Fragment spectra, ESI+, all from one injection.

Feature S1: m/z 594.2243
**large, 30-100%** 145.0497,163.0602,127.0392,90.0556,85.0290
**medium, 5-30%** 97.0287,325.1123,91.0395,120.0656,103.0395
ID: Fragment formulas: 163.0602 C6H11O5+, 145.0497 C6H9O4+, 127.0392 C6H7O3+, 85.0290 C4H5O2+. The ion is C21H40NO18+. tR 115 s.

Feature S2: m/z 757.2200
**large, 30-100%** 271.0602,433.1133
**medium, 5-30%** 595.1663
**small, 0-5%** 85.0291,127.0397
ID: Assigned ions: 595.1663 C27H31O15+, 433.1133 C21H21O10+, 271.0602 C15H11O5+. The ion is C33H41O20+. tR 122 s.

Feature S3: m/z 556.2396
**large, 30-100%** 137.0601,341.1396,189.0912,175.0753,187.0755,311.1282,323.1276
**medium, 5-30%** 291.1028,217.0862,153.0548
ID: Peaks explained: 189.0912 C12H13O2+, 187.0755 C12H11O2+, 175.0753 C11H11O2+, 137.0601 C8H9O2+. Level 2: C26H34O12 | [M+NH4]+ | COc1cc(C(O)C2COC(c3ccc(OC4OC(CO)C(O)C(O)C4O)c(OC)c3)C2CO)ccc1O No standard was run, so an isomer is possible. Compound class: Lignans, neolignans and related compounds / Lignan glycosides. tR 149 s.

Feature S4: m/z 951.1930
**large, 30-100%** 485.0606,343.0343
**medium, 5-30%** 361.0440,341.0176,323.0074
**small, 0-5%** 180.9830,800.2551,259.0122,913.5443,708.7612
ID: Not annotated. tR 158 s.

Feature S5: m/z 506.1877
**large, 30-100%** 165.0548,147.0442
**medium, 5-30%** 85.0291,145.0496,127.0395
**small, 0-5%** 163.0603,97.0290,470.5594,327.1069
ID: Main product ions: 165.0548 C9H9O3+, 147.0442 C9H7O2+, 85.0291 C4H5O2+. Ion C21H32NO13+, likely [M+NH4]+ of C21H28O13; structure open. tR 174 s.
Ranked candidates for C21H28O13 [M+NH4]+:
  O=C(C=Cc1ccc(OC2OC(CO)C(O)C(O)C2O)cc1)OC1OC(CO)C(O)C(O)C1O (in silico) (0.20)
  none of these (0.80)

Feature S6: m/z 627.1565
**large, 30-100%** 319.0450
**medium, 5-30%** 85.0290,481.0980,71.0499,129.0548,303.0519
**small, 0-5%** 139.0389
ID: Peaks explained: 319.0450 C15H11O8+, 85.0290 C4H5O2+. Ion C27H31O17+, likely [M+H]+ of C27H30O17; structure open. Likely class: Flavonoids. tR 209 s.

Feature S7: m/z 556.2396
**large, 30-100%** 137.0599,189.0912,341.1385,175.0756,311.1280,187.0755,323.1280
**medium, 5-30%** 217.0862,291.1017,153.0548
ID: Fragment formulas: 189.0912 C12H13O2+, 187.0755 C12H11O2+, 175.0756 C11H11O2+, 137.0599 C8H9O2+. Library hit: COc1cc(C(O)C2COC(c3ccc(OC4OC(CO)C(O)C(O)C4O)c(OC)c3)C2CO)ccc1O; C26H34O12; [M+NH4]+. Isomers are not excluded. tR 218 s.

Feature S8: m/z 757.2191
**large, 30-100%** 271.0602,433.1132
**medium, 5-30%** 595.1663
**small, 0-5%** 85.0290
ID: Peaks explained: 595.1663 C27H31O15+, 433.1132 C21H21O10+, 271.0602 C15H11O5+. The ion is C33H41O20+. tR 224 s.

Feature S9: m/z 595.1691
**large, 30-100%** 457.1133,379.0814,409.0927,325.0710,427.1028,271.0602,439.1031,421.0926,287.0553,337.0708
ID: Peaks explained: 457.1133 C23H21O10+, 427.1028 C22H19O9+, 325.0710 C18H13O6+, 287.0553 C15H11O6+. Formula C27H30O15, ion [M+H]+. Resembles Vicenin 2 (O=c1cc(-c2ccc(O)cc2)oc2c(C3OC(CO)C(O)C(O)C3O)c(O)c(C3OC(CO)C(O)C(O)C3O)c(O)c12) but not peak for peak; possibly an isomer. tR 231 s.

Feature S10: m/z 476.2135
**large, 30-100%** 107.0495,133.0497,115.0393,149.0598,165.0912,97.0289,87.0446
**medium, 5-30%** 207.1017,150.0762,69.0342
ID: The ion is C21H34NO11+. Likely class: Organooxygen compounds. tR 237 s.

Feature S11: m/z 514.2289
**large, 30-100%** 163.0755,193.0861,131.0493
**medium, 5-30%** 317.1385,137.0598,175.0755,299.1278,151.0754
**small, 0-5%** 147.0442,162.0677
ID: Peaks explained: 193.0861 C11H13O3+, 163.0755 C10H11O2+, 131.0493 C9H7O+. Ion C24H36NO11+, likely [M+NH4]+ of C24H32O11; structure open. Likely class: Lignan glycosides. tR 240 s.

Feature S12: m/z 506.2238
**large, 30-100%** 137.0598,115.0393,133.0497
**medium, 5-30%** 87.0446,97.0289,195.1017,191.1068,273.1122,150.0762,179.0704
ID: Assigned ions: 137.0598 C8H9O2+, 115.0393 C5H7O3+. Ion C22H36NO12+, likely [M+NH4]+ of C22H32O12; structure open. tR 242 s.

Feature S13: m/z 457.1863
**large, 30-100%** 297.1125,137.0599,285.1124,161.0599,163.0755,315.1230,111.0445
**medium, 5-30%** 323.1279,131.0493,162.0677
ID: Fragment formulas: 297.1125 C18H17O4+, 285.1124 C17H17O4+, 137.0599 C8H9O2+. The ion is C25H29O8+. tR 252 s.

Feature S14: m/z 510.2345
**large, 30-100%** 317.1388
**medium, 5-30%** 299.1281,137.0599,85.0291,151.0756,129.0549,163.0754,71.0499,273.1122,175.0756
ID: Peaks explained: 317.1388 C18H21O5+, 299.1281 C18H19O4+. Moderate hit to Massonianoside B, COc1cc(C2Oc3c(O)cc(CCCO)cc3C2CO)ccc1OC1OC(C)C(O)C(O)C1O; C25H32O10 as [M+NH4]+. The formula is firmer than the structure. Belongs to 2-arylbenzofuran flavonoids. tR 255 s.

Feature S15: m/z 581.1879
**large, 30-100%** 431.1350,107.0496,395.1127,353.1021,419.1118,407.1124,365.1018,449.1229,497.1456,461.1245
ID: Main product ions: 431.1350 C22H23O9+, 419.1118 C24H19O7+, 353.1021 C20H17O6+, 107.0496 C7H7O+. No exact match. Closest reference: 1-[2,4,6-Trihydroxy-3,5-bis(beta-D-glucopyranosyl)phenyl]-3-phenyl-1-propanone, O=C(CCc1ccccc1)c1c(O)c(C2OC(CO)C(O)C(O)C2O)c(O)c(C2OC(CO)C(O)C(O)C2O)c1O ([M+H-H2O]+ 565.1916), shifted by +15.9949 (+O). Ion formula C27H33O14+. Reads as an extra oxygen (hydroxylated or oxidized form). Treat the relationship as a lead only. tR 266 s.

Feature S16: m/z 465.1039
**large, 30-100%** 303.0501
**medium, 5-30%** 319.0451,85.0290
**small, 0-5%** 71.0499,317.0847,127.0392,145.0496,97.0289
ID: Main product ions: 303.0501 C15H11O7+, 127.0392 C6H7O3+, 85.0290 C4H5O2+. Hyperoside, C21H20O12, [M+H]+, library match (level 2). SMILES O=c1c(OC2OC(CO)C(O)C(O)C2O)c(-c2ccc(O)c(O)c2)oc2cc(O)cc(O)c12 Could also be Isoquercitroside (O=c1c(OC2OC(C(O)CO)C(O)C2O)c(-c2ccc(O)c(O)c2)oc2cc(O)cc(O)c12). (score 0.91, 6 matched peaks). tR 277 s.

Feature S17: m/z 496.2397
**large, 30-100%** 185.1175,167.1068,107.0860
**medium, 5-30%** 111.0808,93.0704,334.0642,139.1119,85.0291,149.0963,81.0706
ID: Peaks explained: 185.1175 C10H17O3+, 167.1068 C10H15O2+, 111.0808 C7H11O+, 107.0860 C8H11+. Ion C21H38NO12+, likely [M+NH4]+ of C21H34O12; structure open. tR 279 s.

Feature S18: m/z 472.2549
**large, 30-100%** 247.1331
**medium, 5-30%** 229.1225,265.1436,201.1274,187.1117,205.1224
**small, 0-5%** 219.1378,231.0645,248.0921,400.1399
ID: Ion C23H38NO9+, likely [M+NH4]+ of C23H34O9; structure open. Likely class: Prenol lipids. tR 280 s.

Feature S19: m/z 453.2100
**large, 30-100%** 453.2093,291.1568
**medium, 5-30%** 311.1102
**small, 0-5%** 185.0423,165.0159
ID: Peaks explained: 311.1102 C13H20NaO7+, 291.1568 C15H24NaO4+, 185.0423 C6H10NaO5+, 165.0159 C6H6NaO4+. The ion is C21H34NaO9+. tR 281 s.

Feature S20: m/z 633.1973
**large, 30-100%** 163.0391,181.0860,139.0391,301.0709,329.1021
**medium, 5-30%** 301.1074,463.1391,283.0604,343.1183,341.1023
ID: Fragment formulas: 329.1021 C18H17O6+, 301.1074 C17H17O5+, 301.0709 C16H13O6+, 181.0860 C10H13O3+, 163.0391 C9H7O3+, 139.0391 C7H7O3+. Ion C34H33O12+, likely [M+H]+ of C34H32O12; structure open. tR 285 s.

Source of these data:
Organism: Juniperus horizontalis
Acquired on: Orbitrap Fusion
Material: leaf
Setting: botanical garden, adult live plants
Study: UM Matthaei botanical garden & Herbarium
